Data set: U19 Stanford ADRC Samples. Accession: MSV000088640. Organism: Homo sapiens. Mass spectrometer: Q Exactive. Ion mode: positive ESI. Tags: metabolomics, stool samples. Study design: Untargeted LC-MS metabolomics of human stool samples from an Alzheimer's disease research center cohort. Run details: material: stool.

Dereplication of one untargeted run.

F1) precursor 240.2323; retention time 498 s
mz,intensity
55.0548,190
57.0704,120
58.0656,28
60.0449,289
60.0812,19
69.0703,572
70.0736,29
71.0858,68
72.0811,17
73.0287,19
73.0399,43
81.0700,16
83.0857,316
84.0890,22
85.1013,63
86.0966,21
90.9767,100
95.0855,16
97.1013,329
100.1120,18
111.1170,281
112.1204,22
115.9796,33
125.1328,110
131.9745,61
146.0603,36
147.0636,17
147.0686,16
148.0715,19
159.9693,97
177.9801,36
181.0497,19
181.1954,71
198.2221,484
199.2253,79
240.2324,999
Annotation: Ion formula C15H30NO+; adduct and structure open. Estimated probability 1.00.
Fragment ions: 240.2324: C15H30NO+ precursor; 198.2221: C13H28N+ (C2H2O lost); 181.1954: C13H25+ (C2H5NO lost); 125.1328: C9H17+; 111.1170: C8H15+; 97.1013: C7H13+; 85.1013: C6H13+; 83.0857: C6H11+; 71.0858: C5H11+; 69.0703: C5H9+; 60.0449: C2H6NO+; 58.0656: C3H8N+; 57.0704: C4H9+; 55.0548: C4H7+

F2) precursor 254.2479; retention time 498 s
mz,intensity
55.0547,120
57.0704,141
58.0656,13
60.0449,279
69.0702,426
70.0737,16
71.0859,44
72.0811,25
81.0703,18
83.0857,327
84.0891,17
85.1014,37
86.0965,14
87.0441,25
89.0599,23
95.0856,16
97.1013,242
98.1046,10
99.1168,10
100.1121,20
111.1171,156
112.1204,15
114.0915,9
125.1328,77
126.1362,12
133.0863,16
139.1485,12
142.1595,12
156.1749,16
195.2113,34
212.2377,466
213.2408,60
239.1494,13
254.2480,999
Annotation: Ion C16H32NO+, likely [M+H]+ of C16H31NO; structure open. Estimated probability 0.82.
Fragment ions: 254.2480: C16H32NO+ precursor; 212.2377: C14H30N+ (C2H2O lost); 195.2113: C14H27+ (C2H5NO lost); 125.1328: C9H17+; 111.1171: C8H15+; 100.1121: C6H14N+; 97.1013: C7H13+; 85.1014: C6H13+; 83.0857: C6H11+; 72.0811: C4H10N+; 71.0859: C5H11+; 69.0702: C5H9+; 60.0449: C2H6NO+; 57.0704: C4H9+; 55.0547: C4H7+

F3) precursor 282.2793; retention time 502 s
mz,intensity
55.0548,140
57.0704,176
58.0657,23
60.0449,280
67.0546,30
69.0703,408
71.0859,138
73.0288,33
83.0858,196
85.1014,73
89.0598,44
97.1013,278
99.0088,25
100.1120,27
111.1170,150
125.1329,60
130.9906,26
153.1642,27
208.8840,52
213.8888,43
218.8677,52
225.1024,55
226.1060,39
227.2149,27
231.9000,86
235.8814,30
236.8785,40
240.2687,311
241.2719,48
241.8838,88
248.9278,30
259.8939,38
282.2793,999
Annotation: Ion formula C18H36NO+; adduct and structure open. Estimated probability 1.00.
Possible structures (probability): CCCCCCC=CCCCCCCCCNC(C)=O as [M+H]+ (in silico), p=0.09; N-[(2S,3R)-3-hydroxyhexadecan-2-yl]acetamide, CCCCCCCCCCCCCC(O)C(C)NC(C)=O as [M+H-H2O]+, p=0.03; something else, p=0.88
Fragment ions: 282.2793: C18H36NO+ precursor; 240.2687: C16H34N+ (C2H2O lost); 153.1642: C11H21+; 125.1329: C9H17+; 111.1170: C8H15+; 100.1120: C6H14N+; 97.1013: C7H13+; 85.1014: C6H13+; 83.0858: C6H11+; 71.0859: C5H11+; 69.0703: C5H9+; 67.0546: C5H7+; 60.0449: C2H6NO+; 58.0657: C3H8N+; 57.0704: C4H9+; 55.0548: C4H7+

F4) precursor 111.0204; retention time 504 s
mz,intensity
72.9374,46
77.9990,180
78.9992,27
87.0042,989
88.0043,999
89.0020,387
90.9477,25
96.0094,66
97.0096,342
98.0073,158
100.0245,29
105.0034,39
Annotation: Not annotated.

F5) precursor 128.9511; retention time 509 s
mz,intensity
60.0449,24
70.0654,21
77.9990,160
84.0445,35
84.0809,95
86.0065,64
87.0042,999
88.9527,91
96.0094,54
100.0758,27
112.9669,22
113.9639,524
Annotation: No annotation.

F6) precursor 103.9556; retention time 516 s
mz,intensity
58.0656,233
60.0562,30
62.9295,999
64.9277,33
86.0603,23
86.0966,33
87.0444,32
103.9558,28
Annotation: Unknown.

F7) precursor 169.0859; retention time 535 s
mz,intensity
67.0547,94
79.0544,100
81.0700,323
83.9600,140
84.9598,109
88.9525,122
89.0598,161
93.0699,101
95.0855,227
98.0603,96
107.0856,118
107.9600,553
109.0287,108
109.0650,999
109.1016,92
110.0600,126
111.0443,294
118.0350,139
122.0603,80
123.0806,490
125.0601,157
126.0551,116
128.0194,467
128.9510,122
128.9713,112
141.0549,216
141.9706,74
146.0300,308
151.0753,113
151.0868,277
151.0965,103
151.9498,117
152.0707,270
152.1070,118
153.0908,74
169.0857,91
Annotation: Ion C9H13O3+, likely [M+H]+ of C9H12O3; structure open. Estimated probability 0.94.
Fragment ions: 169.0857: C9H13O3+ precursor; 151.0753: C9H11O2+ (H2O lost); 141.0549: C7H9O3+ (C2H4 lost); 125.0601: C7H9O2+ (C2H4O lost); 123.0806: C8H11O+ (CH2O2 lost); 111.0443: C6H7O2+ (C3H6O lost); 109.0650: C7H9O+ (C2H4O2 lost); 109.0287: C6H5O2+ (C3H8O lost); 107.0856: C8H11+ (CH2O3 lost); 95.0855: C7H11+ (C2H2O3 lost); 93.0699: C7H9+ (C2H4O3 lost); 89.0598: C4H9O2+ (C5H4O lost); 81.0700: C6H9+ (C3H4O3 lost); 79.0544: C6H7+ (C3H6O3 lost); 67.0547: C5H7+

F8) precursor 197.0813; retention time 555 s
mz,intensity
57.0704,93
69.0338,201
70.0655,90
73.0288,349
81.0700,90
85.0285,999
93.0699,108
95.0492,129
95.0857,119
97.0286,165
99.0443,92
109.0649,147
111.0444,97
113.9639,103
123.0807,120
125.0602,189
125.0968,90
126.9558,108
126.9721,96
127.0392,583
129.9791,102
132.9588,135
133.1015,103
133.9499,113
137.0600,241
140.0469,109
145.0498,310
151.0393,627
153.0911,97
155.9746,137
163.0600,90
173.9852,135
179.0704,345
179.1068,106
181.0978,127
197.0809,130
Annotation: C10H13O4+ fits the precursor and fragments; [M+H]+ of C10H12O4. Structure not assigned.
Fragment ions: 197.0809: C10H13O4+ precursor; 179.0704: C10H11O3+ (H2O lost); 153.0911: C9H13O2+ (CO2 lost); 151.0393: C8H7O3+ (C2H6O lost); 145.0498: C6H9O4+ (C4H4 lost); 140.0469: C7H8O3+•; 137.0600: C8H9O2+ (C2H4O2 lost); 127.0392: C6H7O3+ (C4H6O lost); 125.0968: C8H13O+ (C2O3 lost); 125.0602: C7H9O2+ (C3H4O2 lost); 123.0807: C8H11O+ (C2H2O3 lost); 111.0444: C6H7O2+ (C4H6O2 lost); 109.0649: C7H9O+ (C3H4O3 lost); 99.0443: C5H7O2+ (C5H6O2 lost); 97.0286: C5H5O2+; 95.0857: C7H11+; 95.0492: C6H7O+; 93.0699: C7H9+; 85.0285: C4H5O2+; 81.0700: C6H9+; 73.0288: C3H5O2+; 69.0338: C4H5O+; 57.0704: C4H9+
